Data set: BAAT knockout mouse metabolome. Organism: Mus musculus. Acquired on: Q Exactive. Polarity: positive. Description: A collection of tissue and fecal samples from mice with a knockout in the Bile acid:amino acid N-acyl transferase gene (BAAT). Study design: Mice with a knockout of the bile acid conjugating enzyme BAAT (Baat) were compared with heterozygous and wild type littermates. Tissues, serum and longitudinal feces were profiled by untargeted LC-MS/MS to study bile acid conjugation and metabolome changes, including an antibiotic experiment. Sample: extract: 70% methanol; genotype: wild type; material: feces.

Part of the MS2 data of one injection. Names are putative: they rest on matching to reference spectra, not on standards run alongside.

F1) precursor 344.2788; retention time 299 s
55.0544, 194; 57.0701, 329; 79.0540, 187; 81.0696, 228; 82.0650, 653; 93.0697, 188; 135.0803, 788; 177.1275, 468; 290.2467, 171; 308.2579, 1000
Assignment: Composition C19H38NO4+; not identified further.
Peaks:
- 308.2579 = C19H34NO2+ (loss of 2 H2O)
- 290.2467 = C19H32NO+ (loss of 3 H2O)
- 177.1275 = C12H17O+
- 135.0803 = C9H11O+
- 93.0697 = C7H9+
- 82.0650 = C5H8N+
- 81.0696 = C6H9+
- 79.0540 = C6H7+
- 57.0701 = C4H9+
- 55.0544 = C4H7+

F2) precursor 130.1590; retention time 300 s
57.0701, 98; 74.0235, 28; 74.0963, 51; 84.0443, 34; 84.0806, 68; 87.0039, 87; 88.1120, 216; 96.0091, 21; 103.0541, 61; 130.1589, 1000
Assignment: Composition C8H20N+; not identified further.
Peaks:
- 130.1589 = C8H20N+ (precursor)
- 88.1120 = C5H14N+ (loss of C3H6)
- 74.0963 = C4H12N+ (loss of C4H8)
- 57.0701 = C4H9+ (loss of C4H11N)

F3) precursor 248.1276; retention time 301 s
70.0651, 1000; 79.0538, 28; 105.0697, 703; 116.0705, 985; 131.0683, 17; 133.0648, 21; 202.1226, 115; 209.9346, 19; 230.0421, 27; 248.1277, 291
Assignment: [M+H]+ of C14H17NO3; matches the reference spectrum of O=C(O)C1CCCN1C(=O)CCc1ccccc1.
Peaks:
- 248.1277 = C14H18NO3+ (precursor)
- 202.1226 = C13H16NO+ (loss of CH2O2)
- 133.0648 = C9H9O+ (piece *C(=O)CCc1ccccc1)
- 116.0705 = C5H10NO2+ (piece *N1CCCC1C(=O)O)
- 105.0697 = C8H9+ (piece *CCc1ccccc1)
- 79.0538 = C6H7+ (piece *c1ccccc1)
- 70.0651 = C4H8N+ pyrrolinium (proline/pyrrolidine immonium)

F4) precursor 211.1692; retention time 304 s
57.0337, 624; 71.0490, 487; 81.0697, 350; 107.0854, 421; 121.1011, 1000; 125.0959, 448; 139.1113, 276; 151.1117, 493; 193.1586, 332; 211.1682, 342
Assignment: Likely formula C13H22O2 ([M+H]+, ion C13H23O2+).
Peaks:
- 211.1682 = C13H23O2+ (precursor)
- 193.1586 = C13H21O+ (loss of H2O)
- 151.1117 = C10H15O+ (loss of C3H8O)
- 139.1113 = C9H15O+ (loss of C4H8O)
- 125.0959 = C8H13O+ (loss of C5H10O)
- 121.1011 = C9H13+ (loss of C4H10O2)
- 107.0854 = C8H11+
- 81.0697 = C6H9+
- 71.0490 = C4H7O+
- 57.0337 = C3H5O+

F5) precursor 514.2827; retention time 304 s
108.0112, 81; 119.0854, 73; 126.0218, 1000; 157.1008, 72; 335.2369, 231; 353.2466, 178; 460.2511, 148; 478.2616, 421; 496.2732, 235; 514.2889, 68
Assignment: Composition C26H44NO7S+; not identified further. Likely class: Steroids and steroid derivatives.
Peaks:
- 496.2732 = C26H42NO6S+ (loss of H2O)
- 478.2616 = C26H40NO5S+ (loss of 2 H2O)
- 460.2511 = C26H38NO4S+ (loss of 3 H2O)
- 353.2466 = C24H33O2+
- 335.2369 = C24H31O+
- 157.1008 = C12H13+
- 126.0218 = C2H8NO3S+
- 119.0854 = C9H11+
- 108.0112 = C2H6NO2S+

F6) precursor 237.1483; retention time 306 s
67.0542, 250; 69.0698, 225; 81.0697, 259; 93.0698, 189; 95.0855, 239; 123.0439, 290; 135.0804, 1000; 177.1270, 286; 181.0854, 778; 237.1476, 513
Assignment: Composition C14H21O3+; not identified further.
Peaks:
- 237.1476 = C14H21O3+ (precursor)
- 181.0854 = C10H13O3+ (loss of C4H8)
- 177.1270 = C12H17O+ (loss of C2H4O2)
- 135.0804 = C9H11O+
- 123.0439 = C7H7O2+
- 95.0855 = C7H11+
- 93.0698 = C7H9+
- 81.0697 = C6H9+
- 69.0698 = C5H9+
- 67.0542 = C5H7+

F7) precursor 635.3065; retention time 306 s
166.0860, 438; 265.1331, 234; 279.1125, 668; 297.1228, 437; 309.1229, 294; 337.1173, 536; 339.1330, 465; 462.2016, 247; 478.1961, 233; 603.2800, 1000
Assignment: Likely formula C34H42N4O8 ([M+H]+, ion C34H43N4O8+). Likely class: Tetrapyrroles and derivatives.
Structure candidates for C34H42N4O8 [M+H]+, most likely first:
- CCC1=C(C)C(=O)NC1Cc1[nH]c2c(c1C)C(=O)C(C(=O)OC)C2c1[nH]c(CC2NC(=O)C(CCO)=C2C)c(C)c1CCC(=O)O (in silico) 0.07
- C=CC1=C(C)C(Cc2[nH]c(C3c4[nH]c(CC5NC(=O)C(C)C5CCO)c(C)c4C(=O)C3C(=O)OC)c(CCC(=O)O)c2C)NC1=O (in silico) 0.03
- none of these 0.90
Peaks:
- 603.2800 = C33H39N4O7+ (loss of CH4O)
- 478.1961 = C26H28N3O6+
- 462.2016 = C26H28N3O5+
- 339.1330 = C19H19N2O4+
- 337.1173 = C19H17N2O4+
- 309.1229 = C18H17N2O3+
- 297.1228 = C17H17N2O3+
- 279.1125 = C17H15N2O2+
- 265.1331 = C17H17N2O+
- 166.0860 = C9H12NO2+

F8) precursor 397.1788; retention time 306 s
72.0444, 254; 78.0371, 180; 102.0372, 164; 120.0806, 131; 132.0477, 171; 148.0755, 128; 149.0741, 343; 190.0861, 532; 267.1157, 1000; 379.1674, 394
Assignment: Likely formula C19H28N2O5S ([M+H]+, ion C19H29N2O5S+).
Structure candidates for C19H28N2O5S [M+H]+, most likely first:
- CC(C)(CO)C(O)C(=O)NCCC(=O)NCCSC(=O)Cc1ccccc1 (in silico) 0.24
- none of these 0.76
Peaks:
- 379.1674 = C19H27N2O4S+ (loss of H2O)
- 267.1157 = C13H19N2O2S+
- 190.0861 = C11H12NO2+
- 149.0741 = C5H13N2OS+
- 148.0755 = C9H10NO+
- 132.0477 = C5H10NOS+
- 120.0806 = C8H10N+
- 102.0372 = C4H8NS+
- 78.0371 = C2H8NS+
- 72.0444 = C3H6NO+

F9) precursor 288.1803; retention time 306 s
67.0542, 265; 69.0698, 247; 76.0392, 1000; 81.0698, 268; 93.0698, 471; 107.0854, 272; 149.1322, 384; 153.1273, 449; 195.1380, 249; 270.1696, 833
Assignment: Likely formula C14H25NO5 ([M+H]+, ion C14H26NO5+).
Peaks:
- 270.1696 = C14H24NO4+ (loss of H2O)
- 195.1380 = C12H19O2+ (loss of C2H7NO3)
- 153.1273 = C10H17O+
- 149.1322 = C11H17+
- 107.0854 = C8H11+
- 93.0698 = C7H9+
- 81.0698 = C6H9+
- 76.0392 = C2H6NO2+
- 69.0698 = C5H9+
- 67.0542 = C5H7+

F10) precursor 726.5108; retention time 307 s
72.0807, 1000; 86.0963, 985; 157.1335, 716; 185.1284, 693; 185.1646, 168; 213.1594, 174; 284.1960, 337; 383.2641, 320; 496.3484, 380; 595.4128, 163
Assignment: Likely formula C36H67N7O8 ([M+H]+, ion C36H68N7O8+). Likely class: Carboxylic acids and derivatives.
Peaks:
- 496.3484 = C25H46N5O5+
- 284.1960 = C14H26N3O3+
- 213.1594 = C11H21N2O2+
- 185.1646 = C10H21N2O+
- 185.1284 = C9H17N2O2+
- 157.1335 = C8H17N2O+
- 86.0963 = C5H12N+
- 72.0807 = C4H10N+

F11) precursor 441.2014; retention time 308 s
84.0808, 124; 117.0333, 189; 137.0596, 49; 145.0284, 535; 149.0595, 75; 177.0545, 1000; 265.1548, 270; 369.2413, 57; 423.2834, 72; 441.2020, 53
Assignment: Formula C24H28N2O6, ion [M+H]+. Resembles Diferuloyl putrescine (COc1cc(C=CC(=O)NCCCCNC(=O)C=Cc2ccc(O)c(OC)c2)ccc1O) but not peak for peak; possibly an isomer.
Peaks:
- 441.2020 = C24H29N2O6+ (precursor)
- 265.1548 = C14H21N2O3+
- 177.0545 = C10H9O3+
- 149.0595 = C9H9O2+
- 145.0284 = C9H5O2+
- 117.0333 = C8H5O+

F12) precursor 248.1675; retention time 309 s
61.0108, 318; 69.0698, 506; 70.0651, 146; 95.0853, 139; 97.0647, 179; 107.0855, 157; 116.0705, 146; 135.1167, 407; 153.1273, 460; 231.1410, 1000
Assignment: Composition C12H26NO2S+; not identified further.
Peaks:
- 231.1410 = C12H23O2S+ (loss of NH3)
- 153.1273 = C10H17O+ (loss of C2H9NOS)
- 135.1167 = C10H15+
- 116.0705 = C5H10NO2+
- 107.0855 = C8H11+
- 97.0647 = C6H9O+
- 95.0853 = C7H11+
- 70.0651 = C4H8N+
- 69.0698 = C5H9+
- 61.0108 = C2H5S+

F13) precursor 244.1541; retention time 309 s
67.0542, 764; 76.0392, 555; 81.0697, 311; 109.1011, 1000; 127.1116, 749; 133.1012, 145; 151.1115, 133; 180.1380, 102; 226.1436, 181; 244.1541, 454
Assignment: Composition C12H22NO4+; not identified further. Likely class: Carboxylic acids and derivatives.
Peaks:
- 244.1541 = C12H22NO4+ (precursor)
- 226.1436 = C12H20NO3+ (loss of H2O)
- 180.1380 = C11H18NO+ (loss of CH2O2 + H2O)
- 151.1115 = C10H15O+ (loss of C2H7NO3)
- 133.1012 = C10H13+
- 127.1116 = C8H15O+
- 109.1011 = C8H13+
- 81.0697 = C6H9+
- 76.0392 = C2H6NO2+
- 67.0542 = C5H7+

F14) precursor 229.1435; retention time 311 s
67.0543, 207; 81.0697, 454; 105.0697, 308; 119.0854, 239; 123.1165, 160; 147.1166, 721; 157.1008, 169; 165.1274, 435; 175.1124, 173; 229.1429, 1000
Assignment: FA 12:2;O2, C12H20O4, [M+H]+ (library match). Only the carbons, unsaturation and extra oxygens of the chain are known.
Peaks:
- 229.1429 = C12H21O4+ (precursor)
- 175.1124 = C12H15O+ (loss of 3 H2O)
- 165.1274 = C11H17O+ (loss of CH2O2 + H2O)
- 157.1008 = C12H13+ (loss of H8O4)
- 147.1166 = C11H15+ (loss of CH6O4)
- 123.1165 = C9H15+
- 119.0854 = C9H11+
- 105.0697 = C8H9+
- 81.0697 = C6H9+
- 67.0543 = C5H7+

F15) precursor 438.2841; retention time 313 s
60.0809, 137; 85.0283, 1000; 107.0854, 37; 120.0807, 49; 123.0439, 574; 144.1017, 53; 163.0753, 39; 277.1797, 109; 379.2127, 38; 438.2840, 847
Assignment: CAR 17:4;O2, C24H39NO6, [M+H]+; acylcarnitine by its class-specific fragments.
Peaks:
- 438.2840 = C24H40NO6+ (precursor)
- 277.1797 = C17H25O3+
- 144.1017 = C7H14NO2+
- 123.0439 = C7H7O2+
- 120.0807 = C8H10N+
- 85.0283 = C4H5O2+
- 60.0809 = C3H10N+

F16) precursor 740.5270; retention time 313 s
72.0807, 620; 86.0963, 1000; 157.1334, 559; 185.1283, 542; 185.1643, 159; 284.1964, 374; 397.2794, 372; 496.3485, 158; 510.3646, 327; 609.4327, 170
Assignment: Likely formula C37H69N7O8 ([M+H]+, ion C37H70N7O8+).
Peaks:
- 609.4327 = C31H57N6O6+
- 510.3646 = C26H48N5O5+
- 496.3485 = C25H46N5O5+
- 284.1964 = C14H26N3O3+
- 185.1643 = C10H21N2O+
- 185.1283 = C9H17N2O2+
- 157.1334 = C8H17N2O+
- 86.0963 = C5H12N+
- 72.0807 = C4H10N+

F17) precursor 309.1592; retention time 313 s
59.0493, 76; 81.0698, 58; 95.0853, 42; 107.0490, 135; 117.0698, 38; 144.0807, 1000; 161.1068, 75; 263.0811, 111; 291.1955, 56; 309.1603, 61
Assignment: Likely formula C19H20N2O2 ([M+H]+, ion C19H21N2O2+).
Structure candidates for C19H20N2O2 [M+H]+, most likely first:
- 3-(4-hydroxyphenyl)-N-[2-(1H-indol-3-yl)ethyl]propanamide, O=C(CCc1ccc(O)cc1)NCCc1c[nH]c2ccccc12 (in silico) 0.17
- none of these 0.83
Peaks:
- 309.1603 = C19H21N2O2+ (precursor)
- 161.1068 = C10H13N2+
- 144.0807 = C10H10N+
- 107.0490 = C7H7O+
- 95.0853 = C7H11+
- 81.0698 = C6H9+
- 59.0493 = C3H7O+

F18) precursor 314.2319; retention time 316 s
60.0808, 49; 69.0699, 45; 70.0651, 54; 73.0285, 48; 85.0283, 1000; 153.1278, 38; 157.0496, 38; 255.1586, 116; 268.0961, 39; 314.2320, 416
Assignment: CAR 10:1, C17H31NO4, [M+H]+; acylcarnitine by its class-specific fragments. The chain is known only by its carbons and double bonds.
Peaks:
- 314.2320 = C17H32NO4+ (precursor)
- 255.1586 = C14H23O4+ (loss of C3H9N)
- 85.0283 = C4H5O2+
- 73.0285 = C3H5O2+
- 70.0651 = C4H8N+
- 69.0699 = C5H9+
- 60.0808 = C3H10N+

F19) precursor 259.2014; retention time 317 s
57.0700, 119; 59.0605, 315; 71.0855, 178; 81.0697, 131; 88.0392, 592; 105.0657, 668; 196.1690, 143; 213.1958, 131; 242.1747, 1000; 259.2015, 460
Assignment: Level 3: related to the [M+H]+ ion of Asn-C10:0, CCCCCCCCCC(=O)NC(CC(N)=O)C(=O)O, with -CO (-27.9949 Da). Formula C13H26N2O3, [M+H]+. Treat the relationship as a lead only.
Peaks:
- 259.2015 = C13H27N2O3+ (precursor)
- 242.1747 = C13H24NO3+ (loss of NH3)
- 105.0657 = C3H9N2O2+
- 88.0392 = C3H6NO2+
- 81.0697 = C6H9+
- 71.0855 = C5H11+
- 59.0605 = C2H7N2+
- 57.0700 = C4H9+

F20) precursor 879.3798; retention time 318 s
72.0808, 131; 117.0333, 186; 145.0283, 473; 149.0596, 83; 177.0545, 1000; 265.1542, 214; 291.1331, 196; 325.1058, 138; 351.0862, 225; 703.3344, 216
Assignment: Likely formula C48H54N4O12 ([M+H]+, ion C48H55N4O12+).
Structure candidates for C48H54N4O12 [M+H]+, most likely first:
- COc1cc(C=CC(=O)NCCCCNC(=O)C=Cc2cc(OC)c3c(c2)C(C(=O)NCCCCNC(=O)C=Cc2ccc(O)c(OC)c2)C(c2ccc(O)c(OC)c2)O3)ccc1O (in silico) 0.14
- none of these 0.86
Peaks:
- 325.1058 = C19H17O5+
- 291.1331 = C15H19N2O4+
- 265.1542 = C14H21N2O3+
- 177.0545 = C10H9O3+
- 149.0596 = C9H9O2+
- 145.0283 = C9H5O2+
- 117.0333 = C8H5O+
- 72.0808 = C4H10N+

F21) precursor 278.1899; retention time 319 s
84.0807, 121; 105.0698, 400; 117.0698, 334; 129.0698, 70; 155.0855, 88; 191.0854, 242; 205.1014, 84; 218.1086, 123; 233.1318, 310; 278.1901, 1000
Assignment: Tentative: Amitriptyline (C20H23N, [M+H]+), CN(C)CCC=C1c2ccccc2CCc2ccccc21, or a close isomer.
Peaks:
- 278.1901 = C20H24N+ (precursor)
- 233.1318 = C18H17+ (loss of C2H7N)
- 218.1086 = C17H14+•
- 205.1014 = C16H13+ (loss of C4H11N)
- 191.0854 = C15H11+ (loss of C5H13N)
- 155.0855 = C12H11+
- 129.0698 = C10H9+
- 117.0698 = C9H9+
- 105.0698 = C8H9+
- 84.0807 = C5H10N+

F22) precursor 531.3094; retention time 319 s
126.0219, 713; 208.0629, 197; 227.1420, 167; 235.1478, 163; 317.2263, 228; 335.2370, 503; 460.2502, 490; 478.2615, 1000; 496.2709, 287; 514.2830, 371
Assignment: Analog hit: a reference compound | CC(CCC(=O)O)C1CCC2C3C(O)CC4CC(NCCS(=O)(=O)O)CCC4(C)C3CC(O)C12C | [M+NH4]+ | delta -2.0157 | -H2. Likely C26H43NO7S, observed as [M+NH4]+. The scaffold is a hypothesis.
Peaks:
- 514.2830 = C26H44NO7S+ (loss of NH3)
- 496.2709 = C26H42NO6S+ (loss of H2O + NH3)
- 478.2615 = C26H40NO5S+ (loss of 2 H2O + NH3)
- 460.2502 = C26H38NO4S+ (loss of H9NO3)
- 227.1420 = C16H19O+
- 126.0219 = C2H8NO3S+

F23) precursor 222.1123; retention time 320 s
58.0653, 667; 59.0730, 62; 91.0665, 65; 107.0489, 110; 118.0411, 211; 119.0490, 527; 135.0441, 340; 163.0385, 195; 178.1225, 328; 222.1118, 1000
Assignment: Composition C12H16NO3+; not identified further.
Peaks:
- 222.1118 = C12H16NO3+ (precursor)
- 178.1225 = C11H16NO+ (loss of CO2)
- 163.0385 = C9H7O3+ (loss of C3H9N)
- 135.0441 = C8H7O2+ (loss of C4H9NO)
- 119.0490 = C8H7O+
- 118.0411 = C8H6O+•
- 107.0489 = C7H7O+
- 58.0653 = C3H8N+

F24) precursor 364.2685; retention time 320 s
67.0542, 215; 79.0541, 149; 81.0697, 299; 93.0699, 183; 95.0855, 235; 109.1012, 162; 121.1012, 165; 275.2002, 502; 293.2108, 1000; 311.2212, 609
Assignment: Likely formula C18H34O6 ([M+NH4]+, ion C18H38NO6+).
Structure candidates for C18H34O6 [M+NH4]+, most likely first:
- Phloionic acid, O=C(O)CCCCCCCC(O)C(O)CCCCCCCC(=O)O 0.46
- none of these 0.54
Peaks:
- 311.2212 = C18H31O4+ (loss of 2 H2O + NH3)
- 293.2108 = C18H29O3+ (loss of H9NO3)
- 275.2002 = C18H27O2+ (loss of H11NO4)
- 121.1012 = C9H13+
- 109.1012 = C8H13+
- 95.0855 = C7H11+
- 93.0699 = C7H9+
- 81.0697 = C6H9+
- 79.0541 = C6H7+
- 67.0542 = C5H7+

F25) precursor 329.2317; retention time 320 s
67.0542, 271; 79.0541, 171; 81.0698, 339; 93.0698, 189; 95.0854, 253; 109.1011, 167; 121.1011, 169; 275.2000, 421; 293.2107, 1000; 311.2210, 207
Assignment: Composition C18H33O5+; not identified further.
Peaks:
- 311.2210 = C18H31O4+ (loss of H2O)
- 293.2107 = C18H29O3+ (loss of 2 H2O)
- 275.2000 = C18H27O2+ (loss of 3 H2O)
- 121.1011 = C9H13+
- 109.1011 = C8H13+
- 95.0854 = C7H11+
- 93.0698 = C7H9+
- 81.0698 = C6H9+
- 79.0541 = C6H7+
- 67.0542 = C5H7+

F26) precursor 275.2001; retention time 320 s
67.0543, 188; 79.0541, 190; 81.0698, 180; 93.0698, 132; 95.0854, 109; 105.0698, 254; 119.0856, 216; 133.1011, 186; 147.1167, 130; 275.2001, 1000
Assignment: Composition C18H27O2+; not identified further. May be an in-source fragment.
Peaks:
- 275.2001 = C18H27O2+ (precursor)
- 147.1167 = C11H15+
- 133.1011 = C10H13+
- 119.0856 = C9H11+
- 105.0698 = C8H9+
- 95.0854 = C7H11+
- 93.0698 = C7H9+
- 81.0698 = C6H9+
- 79.0541 = C6H7+
- 67.0543 = C5H7+

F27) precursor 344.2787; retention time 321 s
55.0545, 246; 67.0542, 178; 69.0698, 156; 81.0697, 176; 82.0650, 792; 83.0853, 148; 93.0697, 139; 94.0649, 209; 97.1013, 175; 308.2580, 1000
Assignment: Composition C19H38NO4+; not identified further.
Peaks:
- 308.2580 = C19H34NO2+ (loss of 2 H2O)
- 97.1013 = C7H13+
- 94.0649 = C6H8N+
- 93.0697 = C7H9+
- 83.0853 = C6H11+
- 82.0650 = C5H8N+
- 81.0697 = C6H9+
- 69.0698 = C5H9+
- 67.0542 = C5H7+
- 55.0545 = C4H7+

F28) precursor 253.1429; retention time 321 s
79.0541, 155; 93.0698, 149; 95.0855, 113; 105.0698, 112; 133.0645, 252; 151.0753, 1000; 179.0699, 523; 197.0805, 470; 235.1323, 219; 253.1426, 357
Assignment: Likely formula C14H20O4 ([M+H]+, ion C14H21O4+).
Peaks:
- 253.1426 = C14H21O4+ (precursor)
- 235.1323 = C14H19O3+ (loss of H2O)
- 197.0805 = C10H13O4+ (loss of C4H8)
- 179.0699 = C10H11O3+ (loss of C4H10O)
- 151.0753 = C9H11O2+
- 133.0645 = C9H9O+
- 105.0698 = C8H9+
- 95.0855 = C7H11+
- 93.0698 = C7H9+
- 79.0541 = C6H7+

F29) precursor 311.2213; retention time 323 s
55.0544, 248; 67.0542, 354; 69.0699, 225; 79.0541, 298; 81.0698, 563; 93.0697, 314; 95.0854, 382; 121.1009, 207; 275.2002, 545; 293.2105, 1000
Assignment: Composition C18H31O4+; not identified further.
Peaks:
- 293.2105 = C18H29O3+ (loss of H2O)
- 275.2002 = C18H27O2+ (loss of 2 H2O)
- 121.1009 = C9H13+
- 95.0854 = C7H11+
- 93.0697 = C7H9+
- 81.0698 = C6H9+
- 79.0541 = C6H7+
- 69.0699 = C5H9+
- 67.0542 = C5H7+
- 55.0544 = C4H7+

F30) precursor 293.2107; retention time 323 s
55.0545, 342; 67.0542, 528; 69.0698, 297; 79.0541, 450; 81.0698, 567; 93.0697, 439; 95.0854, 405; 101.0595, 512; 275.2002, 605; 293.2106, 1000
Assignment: Composition C18H29O3+; not identified further.
Peaks:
- 293.2106 = C18H29O3+ (precursor)
- 275.2002 = C18H27O2+ (loss of H2O)
- 101.0595 = C5H9O2+
- 95.0854 = C7H11+
- 93.0697 = C7H9+
- 81.0698 = C6H9+
- 79.0541 = C6H7+
- 69.0698 = C5H9+
- 67.0542 = C5H7+
- 55.0545 = C4H7+

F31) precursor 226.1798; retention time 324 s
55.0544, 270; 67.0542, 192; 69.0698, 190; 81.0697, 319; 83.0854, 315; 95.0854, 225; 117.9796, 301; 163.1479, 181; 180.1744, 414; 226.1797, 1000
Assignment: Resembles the [M+H-H2O]+ spectrum of FA 13:1;O2 (m/z 227.1642); the precursor differs by +HN -O. Ion formula C13H24NO2+. The scaffold is a hypothesis.
Peaks:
- 226.1797 = C13H24NO2+ (precursor)
- 180.1744 = C12H22N+ (loss of CH2O2)
- 163.1479 = C12H19+ (loss of CH5NO2)
- 95.0854 = C7H11+
- 83.0854 = C6H11+
- 81.0697 = C6H9+
- 69.0698 = C5H9+
- 67.0542 = C5H7+
- 55.0544 = C4H7+

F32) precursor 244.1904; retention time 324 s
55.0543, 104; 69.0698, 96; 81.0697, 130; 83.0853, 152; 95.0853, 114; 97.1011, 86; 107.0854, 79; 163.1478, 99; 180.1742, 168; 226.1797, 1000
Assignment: Likely formula C13H25NO3 ([M+H]+, ion C13H26NO3+). Likely class: Fatty Acyls.
Structure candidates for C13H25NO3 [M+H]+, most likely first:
- 13-amino-13-oxotridecanoic acid, NC(=O)CCCCCCCCCCCC(=O)O (in silico) 0.21
- none of these 0.79
Peaks:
- 226.1797 = C13H24NO2+ (loss of H2O)
- 180.1742 = C12H22N+ (loss of CH2O2 + H2O)
- 163.1478 = C12H19+ (loss of CH7NO3)
- 107.0854 = C8H11+
- 97.1011 = C7H13+
- 95.0853 = C7H11+
- 83.0853 = C6H11+
- 81.0697 = C6H9+
- 69.0698 = C5H9+
- 55.0543 = C4H7+

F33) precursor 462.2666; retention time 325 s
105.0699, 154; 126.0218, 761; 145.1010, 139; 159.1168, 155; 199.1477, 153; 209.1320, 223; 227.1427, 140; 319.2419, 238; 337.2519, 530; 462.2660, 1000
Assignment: Level 3: related to the [M+H-2H2O]+ ion of Taurocholic acid, CC(CCC(=O)NCCS(=O)(=O)O)C1CCC2C3C(O)CC4CC(O)CCC4(C)C3CC(O)C12C, with -H2O (-18.0106 Da). That gives C26H40NO4S+. The scaffold is a hypothesis.
Peaks:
- 462.2660 = C26H40NO4S+ (precursor)
- 337.2519 = C24H33O+
- 319.2419 = C24H31+
- 209.1320 = C16H17+
- 199.1477 = C15H19+
- 159.1168 = C12H15+
- 145.1010 = C11H13+
- 126.0218 = C2H8NO3S+
- 105.0699 = C8H9+

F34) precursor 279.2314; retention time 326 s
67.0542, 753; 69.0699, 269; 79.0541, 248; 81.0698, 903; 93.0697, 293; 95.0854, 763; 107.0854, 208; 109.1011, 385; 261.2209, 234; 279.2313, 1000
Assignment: Composition C18H31O2+; not identified further.
Peaks:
- 279.2313 = C18H31O2+ (precursor)
- 261.2209 = C18H29O+ (loss of H2O)
- 109.1011 = C8H13+
- 107.0854 = C8H11+
- 95.0854 = C7H11+
- 93.0697 = C7H9+
- 81.0698 = C6H9+
- 79.0541 = C6H7+
- 69.0699 = C5H9+
- 67.0542 = C5H7+

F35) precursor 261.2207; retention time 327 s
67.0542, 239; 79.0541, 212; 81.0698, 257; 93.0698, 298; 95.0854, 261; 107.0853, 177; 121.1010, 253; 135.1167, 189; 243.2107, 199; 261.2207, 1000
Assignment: Composition C18H29O+; not identified further.
Peaks:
- 261.2207 = C18H29O+ (precursor)
- 243.2107 = C18H27+ (loss of H2O)
- 135.1167 = C10H15+
- 121.1010 = C9H13+
- 107.0853 = C8H11+
- 95.0854 = C7H11+
- 93.0698 = C7H9+
- 81.0698 = C6H9+
- 79.0541 = C6H7+
- 67.0542 = C5H7+

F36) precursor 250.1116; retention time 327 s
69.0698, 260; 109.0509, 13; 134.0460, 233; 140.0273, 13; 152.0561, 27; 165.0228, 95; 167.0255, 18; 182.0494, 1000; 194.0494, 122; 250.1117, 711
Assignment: Composition C11H16N5S+; not identified further.
Peaks:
- 250.1117 = C11H16N5S+ (precursor)
- 194.0494 = C7H8N5S+ (loss of C4H8)
- 182.0494 = C6H8N5S+ (loss of C5H8)
- 165.0228 = C6H5N4S+ (loss of C5H11N)
- 134.0460 = C5H4N5+
- 69.0698 = C5H9+

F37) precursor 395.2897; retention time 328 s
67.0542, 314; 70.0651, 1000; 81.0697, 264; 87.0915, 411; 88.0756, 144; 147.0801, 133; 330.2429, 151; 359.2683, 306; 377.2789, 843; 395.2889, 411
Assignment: Likely formula C22H38N2O4 ([M+H]+, ion C22H39N2O4+).
Peaks:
- 395.2889 = C22H39N2O4+ (precursor)
- 377.2789 = C22H37N2O3+ (loss of H2O)
- 359.2683 = C22H35N2O2+ (loss of 2 H2O)
- 330.2429 = C21H32NO2+ (loss of CH7NO2)
- 147.0801 = C10H11O+
- 88.0756 = C4H10NO+
- 87.0915 = C4H11N2+
- 81.0697 = C6H9+
- 70.0651 = C4H8N+
- 67.0542 = C5H7+

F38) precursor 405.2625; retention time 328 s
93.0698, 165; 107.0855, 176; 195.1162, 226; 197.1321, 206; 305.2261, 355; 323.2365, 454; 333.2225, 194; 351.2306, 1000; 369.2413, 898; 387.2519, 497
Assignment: Likely formula C24H36O5 ([M+H]+, ion C24H37O5+).
Structure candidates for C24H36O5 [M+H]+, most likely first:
- 12alpha-hydroxy-3,7-diketocholanic acid, CC(CCC(=O)O)C1CCC2C3C(=O)CC4CC(=O)CCC4(C)C3CC(O)C12C 0.15
- 3alpha,12alpha-Dihydroxy-6-oxo-5beta-chol-7-en-24-oic Acid, CC(CCC(=O)O)C1CCC2C3=CC(=O)C4CC(O)CCC4(C)C3CC(O)C21C 0.09
- 6,7-diketolithocholic acid, CC(CCC(=O)O)C1CCC2C3C(=O)C(=O)C4CC(O)CCC4(C)C3CCC12C 0.04
- 3alpha-Hydroxy-1,7-dioxo-5beta-cholan-24-oic Acid, CC(CCC(=O)O)C1CCC2C3C(=O)CC4CC(O)CC(=O)C4(C)C3CCC12C 0.04
- 2beta,3beta-Dihydroxy-6-oxo-5alpha-chol-7-en-24-oic acid, CC(CCC(=O)O)C1CCC2C3=CC(=O)C4CC(O)C(O)CC4(C)C3CCC21C 0.03
- none of these 0.65
Peaks:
- 387.2519 = C24H35O4+ (loss of H2O)
- 369.2413 = C24H33O3+ (loss of 2 H2O)
- 351.2306 = C24H31O2+ (loss of 3 H2O)
- 323.2365 = C23H31O+ (loss of CH6O4)
- 305.2261 = C23H29+
- 197.1321 = C15H17+
- 195.1162 = C15H15+
- 107.0855 = C8H11+
- 93.0698 = C7H9+
